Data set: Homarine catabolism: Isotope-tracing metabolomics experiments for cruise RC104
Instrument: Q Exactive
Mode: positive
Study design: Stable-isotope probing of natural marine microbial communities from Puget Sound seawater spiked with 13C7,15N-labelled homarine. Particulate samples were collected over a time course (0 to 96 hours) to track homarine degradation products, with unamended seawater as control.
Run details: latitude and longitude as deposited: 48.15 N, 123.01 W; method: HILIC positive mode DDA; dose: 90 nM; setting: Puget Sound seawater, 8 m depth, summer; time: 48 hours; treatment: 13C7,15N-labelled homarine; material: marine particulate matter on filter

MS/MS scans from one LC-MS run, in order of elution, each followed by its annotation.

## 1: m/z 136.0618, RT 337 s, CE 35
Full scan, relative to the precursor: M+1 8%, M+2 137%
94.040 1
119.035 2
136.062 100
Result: Ion formula C5H6N5+; adduct and structure open. (p = 1.00).
Peak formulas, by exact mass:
136.062 C5H6N5+ precursor
119.035 C5H3N4+
94.040 C4H4N3+

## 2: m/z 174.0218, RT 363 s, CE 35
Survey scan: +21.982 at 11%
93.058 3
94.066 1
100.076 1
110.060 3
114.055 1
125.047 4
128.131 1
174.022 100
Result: C6H8NO3S+; most likely C6H7NO3S as [M+H]+. No structure assigned. (p = 0.98).
Candidates, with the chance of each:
6-methylpyridine-3-sulfonic acid, Cc1ccc(S(=O)(=O)O)cn1 as [M+H]+, p=0.10
Metanilic acid, Nc1cccc(S(=O)(=O)O)c1 as [M+H]+, p=0.08
Sulfanilic acid, Nc1ccc(S(=O)(=O)O)cc1 as [M+H]+, p=0.06
1-methylpyridin-1-ium-4-sulfonic acid, C[n+]1ccc(S(=O)(=O)O)cc1 as [M]+, p=0.04
none of these, p=0.72
Peak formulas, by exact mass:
174.022 C6H8NO3S+ precursor
125.047 C6H7NO2+•
114.055 C5H8NO2+
110.060 C6H8NO+
94.066 C6H8N+
93.058 C6H7N+•

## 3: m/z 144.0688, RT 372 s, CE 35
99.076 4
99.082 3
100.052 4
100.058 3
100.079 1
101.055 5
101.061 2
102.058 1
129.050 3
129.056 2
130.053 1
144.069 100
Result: No confident match or formula.

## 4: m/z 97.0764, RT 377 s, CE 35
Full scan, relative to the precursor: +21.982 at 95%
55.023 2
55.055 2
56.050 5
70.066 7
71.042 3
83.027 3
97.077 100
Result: Ion formula C5H9N2+; adduct and structure open. (p = 1.00).
Peak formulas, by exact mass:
97.077 C5H9N2+ precursor
70.066 C4H8N+
56.050 C3H6N+
55.055 C4H7+

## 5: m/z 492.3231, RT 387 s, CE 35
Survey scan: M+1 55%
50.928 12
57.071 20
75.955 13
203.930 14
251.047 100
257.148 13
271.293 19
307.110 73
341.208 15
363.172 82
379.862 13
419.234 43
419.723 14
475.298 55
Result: C28H47NO4P+; most likely C28H43O4P as [M+NH4]+. No structure assigned. Likely class: Organic phosphoric acids and derivatives. (p = 0.91).
Candidates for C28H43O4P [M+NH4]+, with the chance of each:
bis(2,4-ditert-butylphenyl) hydrogen phosphate, CC(C)(C)c1ccc(OP(=O)(O)Oc2ccc(C(C)(C)C)cc2C(C)(C)C)c(C(C)(C)C)c1, p=0.53
bis(2,6-ditert-butylphenyl) hydrogen phosphate, CC(C)(C)c1cccc(C(C)(C)C)c1OP(=O)(O)Oc1c(C(C)(C)C)cccc1C(C)(C)C, p=0.04
bis(3,5-ditert-butylphenyl) hydrogen phosphate, CC(C)(C)c1cc(OP(=O)(O)Oc2cc(C(C)(C)C)cc(C(C)(C)C)c2)cc(C(C)(C)C)c1, p=0.03
none of these, p=0.40
Peak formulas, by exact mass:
475.298 C28H44O4P+
363.172 C20H28O4P+
307.110 C16H20O4P+
251.047 C12H12O4P+
57.071 C4H9+

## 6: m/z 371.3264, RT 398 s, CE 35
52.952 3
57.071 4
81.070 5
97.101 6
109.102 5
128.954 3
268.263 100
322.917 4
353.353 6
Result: Ion formula C21H43N2O3+; adduct and structure open. (p = 1.00).
Peak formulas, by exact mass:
268.263 C17H34NO+
109.102 C8H13+
97.101 C7H13+
81.070 C6H9+
57.071 C4H9+

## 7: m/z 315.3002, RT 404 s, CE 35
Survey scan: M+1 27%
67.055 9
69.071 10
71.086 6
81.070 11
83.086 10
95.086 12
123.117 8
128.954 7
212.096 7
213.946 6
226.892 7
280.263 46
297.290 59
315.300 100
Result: Ion formula C18H39N2O2+; adduct and structure open. (p = 0.93).
Peak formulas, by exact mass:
315.300 C18H39N2O2+ precursor
297.290 C18H37N2O+
280.263 C18H34NO+
123.117 C9H15+
95.086 C7H11+
83.086 C6H11+
81.070 C6H9+
71.086 C5H11+
69.071 C5H9+
67.055 C5H7+

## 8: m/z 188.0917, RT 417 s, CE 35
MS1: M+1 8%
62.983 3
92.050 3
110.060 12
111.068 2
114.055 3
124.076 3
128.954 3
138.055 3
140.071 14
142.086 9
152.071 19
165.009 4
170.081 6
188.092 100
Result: C8H14NO4+; most likely C8H13NO4 as [M+H]+. No structure assigned. (p = 0.83).
Candidates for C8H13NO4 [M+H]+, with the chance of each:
COC1=C(N)CC(O)(CO)CC1=O, p=0.48
none of these, p=0.52
Peak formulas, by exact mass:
188.092 C8H14NO4+ precursor
170.081 C8H12NO3+
152.071 C8H10NO2+
142.086 C7H12NO2+
140.071 C7H10NO2+
138.055 C7H8NO2+
124.076 C7H10NO+
114.055 C5H8NO2+
110.060 C6H8NO+
92.050 C6H6N+

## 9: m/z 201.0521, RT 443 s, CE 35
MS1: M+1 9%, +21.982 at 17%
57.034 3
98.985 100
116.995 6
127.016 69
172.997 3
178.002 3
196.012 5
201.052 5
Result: C5H14O6P+; most likely C5H13O6P as [M+H]+. No structure assigned. (p = 0.98).
Candidates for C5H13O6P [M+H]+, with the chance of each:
2,3-dihydroxypropyl ethyl hydrogen phosphate, CCOP(=O)(O)OCC(O)CO, p=0.39
1,3-dihydroxypropan-2-yl ethyl hydrogen phosphate, CCOP(=O)(O)OC(CO)CO, p=0.19
none of these, p=0.42
Peak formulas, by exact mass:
201.052 C5H14O6P+ precursor
127.016 C2H8O4P+
116.995 H6O5P+
98.985 H4O4P+

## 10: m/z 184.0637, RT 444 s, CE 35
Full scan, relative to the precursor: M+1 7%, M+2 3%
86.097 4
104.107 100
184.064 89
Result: Ion formula C5H14NO4S+; adduct and structure open. Likely class: Organic sulfuric acids and derivatives. (p = 1.00).
Peak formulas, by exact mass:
184.064 C5H14NO4S+ precursor
104.107 C5H14NO+
86.097 C5H12N+

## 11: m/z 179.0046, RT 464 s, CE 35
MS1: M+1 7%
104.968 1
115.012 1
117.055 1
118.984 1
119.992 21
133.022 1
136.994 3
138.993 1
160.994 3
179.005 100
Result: Putatively Arsenobetaine (C5H11AsO2, [M+H]+): C[As+](C)(C)CC(=O)[O-]

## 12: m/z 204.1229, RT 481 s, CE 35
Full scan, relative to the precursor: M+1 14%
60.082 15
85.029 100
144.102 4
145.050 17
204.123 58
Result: Ion formula C9H18NO4+; adduct and structure open. Likely class: Carboxylic acids and derivatives. (p = 1.00).
Peak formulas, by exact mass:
204.123 C9H18NO4+ precursor
145.050 C6H9O4+
85.029 C4H5O2+
60.082 C3H10N+

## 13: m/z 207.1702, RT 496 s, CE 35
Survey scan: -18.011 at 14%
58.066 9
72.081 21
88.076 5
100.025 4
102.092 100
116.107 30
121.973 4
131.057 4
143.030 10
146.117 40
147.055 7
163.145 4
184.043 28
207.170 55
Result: Ion formula C9H23N2O3+; adduct and structure open. Likely class: Organonitrogen compounds. (p = 0.93).
Peak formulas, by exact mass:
207.170 C9H23N2O3+ precursor
146.117 C7H16NO2+
116.107 C6H14NO+
102.092 C5H12NO+
88.076 C4H10NO+
72.081 C4H10N+
58.066 C3H8N+

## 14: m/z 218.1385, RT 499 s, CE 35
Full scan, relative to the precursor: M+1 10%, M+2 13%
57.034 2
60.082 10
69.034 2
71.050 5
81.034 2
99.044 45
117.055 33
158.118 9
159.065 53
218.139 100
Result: Ion formula C10H20NO4+; adduct and structure open. (p = 1.00).
Peak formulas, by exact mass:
218.139 C10H20NO4+ precursor
159.065 C7H11O4+
158.118 C8H16NO2+
117.055 C5H9O3+
99.044 C5H7O2+
81.034 C5H5O+
71.050 C4H7O+
60.082 C3H10N+
57.034 C3H5O+

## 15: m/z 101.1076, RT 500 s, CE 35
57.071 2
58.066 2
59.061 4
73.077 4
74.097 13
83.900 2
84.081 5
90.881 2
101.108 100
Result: C5H13N2+; most likely C5H12N2 as [M+H]+. No structure assigned. Likely class: Organonitrogen compounds. (p = 0.95).
Peak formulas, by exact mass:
101.108 C5H13N2+ precursor
84.081 C5H10N+
74.097 C4H12N+
73.077 C3H9N2+
59.061 C2H7N2+
58.066 C3H8N+
57.071 C4H9+

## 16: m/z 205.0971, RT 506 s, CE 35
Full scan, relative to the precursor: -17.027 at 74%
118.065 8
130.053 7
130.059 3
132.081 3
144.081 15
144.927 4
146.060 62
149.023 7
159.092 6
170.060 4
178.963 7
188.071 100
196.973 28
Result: [M+H]+ of C11H12N2O2. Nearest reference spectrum Tryptophan, NC(Cc1c[nH]c2ccccc12)C(=O)O; the fit is partial, so an isomer is as likely. Ambiguous: O=C(O)CNCc1c[nH]c2ccccc12 fits too.
Peak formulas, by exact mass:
188.071 C11H10NO2+
170.060 C11H8NO+
159.092 C10H11N2+
146.060 C9H8NO+
144.081 C10H10N+
132.081 C9H10N+
118.065 C8H8N+

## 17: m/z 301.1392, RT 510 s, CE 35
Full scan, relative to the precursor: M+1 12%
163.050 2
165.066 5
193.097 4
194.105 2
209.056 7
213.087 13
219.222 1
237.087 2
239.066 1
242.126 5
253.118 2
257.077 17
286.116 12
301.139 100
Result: C13H21N2O6+; most likely C13H20N2O6 as [M+H]+. No structure assigned. Likely class: Carboxylic acids and derivatives. (p = 0.97).
Peak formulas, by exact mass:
301.139 C13H21N2O6+ precursor
286.116 C12H18N2O6+•
257.077 C10H13N2O6+
253.118 C12H17N2O4+
242.126 C11H18N2O4+•
239.066 C10H11N2O5+
237.087 C11H13N2O4+
213.087 C9H13N2O4+
193.097 C10H13N2O2+
165.066 C8H9N2O2+
163.050 C8H7N2O2+

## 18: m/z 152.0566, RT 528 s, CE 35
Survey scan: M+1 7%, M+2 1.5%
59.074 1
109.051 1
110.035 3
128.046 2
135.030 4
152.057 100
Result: Ion formula C5H6N5O+; adduct and structure open. Likely class: Imidazopyrimidines. (p = 1.00).
Peak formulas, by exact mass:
152.057 C5H6N5O+ precursor
135.030 C5H3N4O+
110.035 C4H4N3O+
109.051 C4H5N4+

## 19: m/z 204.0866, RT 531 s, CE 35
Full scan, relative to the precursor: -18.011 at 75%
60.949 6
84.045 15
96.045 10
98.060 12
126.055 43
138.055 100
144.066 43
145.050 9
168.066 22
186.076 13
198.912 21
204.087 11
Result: Level 2: N-acetylglucosamine | C8H15NO6 | [M+H-H2O]+ | C1(O)C(CO)OC(O)C(N=C(C)O)C1O The spectrum does not separate it from N-Acetyl-D-Mannosamine (CC(=O)NC(C=O)C(O)C(O)C(O)CO).
Peak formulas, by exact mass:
204.087 C8H14NO5+ precursor
186.076 C8H12NO4+
168.066 C8H10NO3+
144.066 C6H10NO3+
138.055 C7H8NO2+
126.055 C6H8NO2+
98.060 C5H8NO+
96.045 C5H6NO+
84.045 C4H6NO+

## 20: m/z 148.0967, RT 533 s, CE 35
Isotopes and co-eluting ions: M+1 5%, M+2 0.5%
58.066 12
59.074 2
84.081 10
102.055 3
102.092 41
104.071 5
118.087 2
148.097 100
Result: Ion formula C6H14NO3+; adduct and structure open. Likely class: Carboxylic acids and derivatives. (p = 1.00).
Peak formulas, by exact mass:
148.097 C6H14NO3+ precursor
118.087 C5H12NO2+
104.071 C4H10NO2+
102.092 C5H12NO+
102.055 C4H8NO2+
84.081 C5H10N+
58.066 C3H8N+

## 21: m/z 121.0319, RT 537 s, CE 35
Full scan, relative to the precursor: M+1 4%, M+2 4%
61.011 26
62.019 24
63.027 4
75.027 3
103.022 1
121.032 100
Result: C4H9O2S+; most likely C4H8O2S as [M+H]+. No structure assigned. Likely class: Carboxylic acids and derivatives. (p = 0.96).
Peak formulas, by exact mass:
121.032 C4H9O2S+ precursor
75.027 C3H7S+
63.027 C2H7S+
61.011 C2H5S+

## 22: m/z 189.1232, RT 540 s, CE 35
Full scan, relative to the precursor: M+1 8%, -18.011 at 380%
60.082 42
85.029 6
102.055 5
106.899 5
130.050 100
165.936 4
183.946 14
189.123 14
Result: Ion formula C8H17N2O3+; adduct and structure open. (p = 1.00).
Candidates, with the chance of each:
DIBOA tetrahexose, C[N+](C)(C)C(CCC(N)=O)C(=O)[O-] as [M]+, p=0.30
C[N+](C)(C)CC(CC(N)=O)C(=O)O as [M]+ (in silico), p=0.04
none of these, p=0.66
Peak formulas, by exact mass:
189.123 C8H17N2O3+ precursor
130.050 C5H8NO3+
102.055 C4H8NO2+
85.029 C4H5O2+
60.082 C3H10N+

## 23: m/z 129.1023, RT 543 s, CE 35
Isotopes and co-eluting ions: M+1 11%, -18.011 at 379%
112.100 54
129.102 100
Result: Ion formula C6H13N2O+; adduct and structure open. (p = 0.93)

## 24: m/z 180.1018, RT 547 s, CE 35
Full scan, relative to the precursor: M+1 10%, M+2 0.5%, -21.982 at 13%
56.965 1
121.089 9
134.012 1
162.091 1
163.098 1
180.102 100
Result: Ion formula C10H14NO2+; adduct and structure open. (p = 0.99).
Candidates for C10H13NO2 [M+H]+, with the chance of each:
Sulcatin, Cc1cc[n+](C)cc1CCC(=O)[O-], p=0.13
3-(2,6-dimethyl-4-pyridinyl)propanoic acid, Cc1cc(CCC(=O)O)cc(C)n1, p=0.05
none of these, p=0.82
Peak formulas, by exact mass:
180.102 C10H14NO2+ precursor
162.091 C10H12NO+
121.089 C8H11N+•

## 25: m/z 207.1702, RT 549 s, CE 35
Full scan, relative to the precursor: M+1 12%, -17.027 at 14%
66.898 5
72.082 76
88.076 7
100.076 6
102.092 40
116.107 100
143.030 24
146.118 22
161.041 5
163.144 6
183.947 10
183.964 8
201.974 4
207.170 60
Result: Ion formula C9H23N2O3+; adduct and structure open. Likely class: Organonitrogen compounds. (p = 0.93).
Peak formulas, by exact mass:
207.170 C9H23N2O3+ precursor
163.144 C7H19N2O2+
146.118 C7H16NO2+
116.107 C6H14NO+
102.092 C5H12NO+
100.076 C5H10NO+
88.076 C4H10NO+
72.082 C4H10N+

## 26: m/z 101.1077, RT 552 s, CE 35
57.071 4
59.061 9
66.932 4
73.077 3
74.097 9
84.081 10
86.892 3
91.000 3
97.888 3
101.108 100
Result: C5H13N2+; most likely C5H12N2 as [M+H]+. No structure assigned. Likely class: Organonitrogen compounds. (p = 0.94).
Peak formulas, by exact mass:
101.108 C5H13N2+ precursor
84.081 C5H10N+
74.097 C4H12N+
73.077 C3H9N2+
59.061 C2H7N2+
57.071 C4H9+

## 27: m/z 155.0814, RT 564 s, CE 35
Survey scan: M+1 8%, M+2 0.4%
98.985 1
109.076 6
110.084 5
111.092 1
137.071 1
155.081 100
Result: Ion formula C7H11N2O2+; adduct and structure open. (p = 1.00).
Candidates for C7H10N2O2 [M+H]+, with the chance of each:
2-(3,5-dimethylimidazol-4-yl)acetic acid, Cc1ncn(C)c1CC(=O)O, p=0.09
2-(2,3-dimethylimidazol-4-yl)acetic acid, Cc1ncc(CC(=O)O)n1C, p=0.03
none of these, p=0.88
Peak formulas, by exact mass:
155.081 C7H11N2O2+ precursor
137.071 C7H9N2O+
111.092 C6H11N2+
109.076 C6H9N2+

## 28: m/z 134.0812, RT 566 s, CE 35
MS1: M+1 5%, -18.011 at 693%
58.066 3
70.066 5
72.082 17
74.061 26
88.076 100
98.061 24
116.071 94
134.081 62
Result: C5H12NO3+; most likely C5H11NO3 as [M+H]+. No structure assigned. Likely class: Carboxylic acids and derivatives. (p = 0.98).
Candidates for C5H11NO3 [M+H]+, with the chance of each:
2-Amino-4-hydroxy-3-methylbutanoic acid, CC(CO)C(N)C(=O)O, p=0.06
CC(C)(O)C(N)C(=O)O, p=0.06
CCC(O)C(N)C(=O)O, p=0.04
none of these, p=0.84
Peak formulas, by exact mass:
134.081 C5H12NO3+ precursor
116.071 C5H10NO2+
98.061 C5H8NO+
88.076 C4H10NO+
74.061 C3H8NO+
72.082 C4H10N+
70.066 C4H8N+

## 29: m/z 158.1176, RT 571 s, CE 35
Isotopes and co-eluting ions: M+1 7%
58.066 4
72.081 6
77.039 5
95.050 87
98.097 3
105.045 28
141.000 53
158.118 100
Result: Ion formula C8H16NO2+; adduct and structure open. (p = 0.98).
Peak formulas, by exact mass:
158.118 C8H16NO2+ precursor
95.050 C6H7O+
77.039 C6H5+
72.081 C4H10N+
58.066 C3H8N+

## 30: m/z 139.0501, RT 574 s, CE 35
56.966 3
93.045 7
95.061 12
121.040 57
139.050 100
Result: [M+H]+ of Urocanic acid (C6H6N2O2); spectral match. O=C(O)C=Cc1c[nH]cn1 Isomers are not excluded.
Peak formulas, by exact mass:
139.050 C6H7N2O2+ precursor
121.040 C6H5N2O+
95.061 C5H7N2+
93.045 C5H5N2+

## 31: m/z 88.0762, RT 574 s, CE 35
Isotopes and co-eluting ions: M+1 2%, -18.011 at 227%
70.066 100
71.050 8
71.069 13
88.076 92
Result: Ion formula C4H10NO+; adduct and structure open. (p = 0.91).
Candidates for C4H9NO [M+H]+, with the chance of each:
3-methylazetidin-2-ol, CC1CNC1O, p=0.05
3-aminobut-3-en-2-ol, C=C(N)C(C)O, p=0.05
2-(1-Aziridinyl)ethanol, OCCN1CC1, p=0.05
2-aminobut-3-en-2-ol, C=CC(C)(N)O, p=0.04
none of these, p=0.81
Peak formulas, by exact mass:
88.076 C4H10NO+ precursor
71.050 C4H7O+
70.066 C4H8N+

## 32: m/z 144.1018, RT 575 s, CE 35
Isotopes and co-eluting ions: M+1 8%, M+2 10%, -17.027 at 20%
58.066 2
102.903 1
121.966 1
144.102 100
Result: Ion formula C7H14NO2+; adduct and structure open. (p = 0.97).
Peak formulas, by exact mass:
144.102 C7H14NO2+ precursor
58.066 C3H8N+

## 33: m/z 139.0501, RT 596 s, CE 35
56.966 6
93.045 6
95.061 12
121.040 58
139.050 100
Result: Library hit: Urocanic acid; C6H6N2O2; [M+H]+; O=C(O)C=Cc1c[nH]cn1. Isomers are not excluded. Compound class: Azoles.
Peak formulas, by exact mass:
139.050 C6H7N2O2+ precursor
121.040 C6H5N2O+
95.061 C5H7N2+
93.045 C5H5N2+
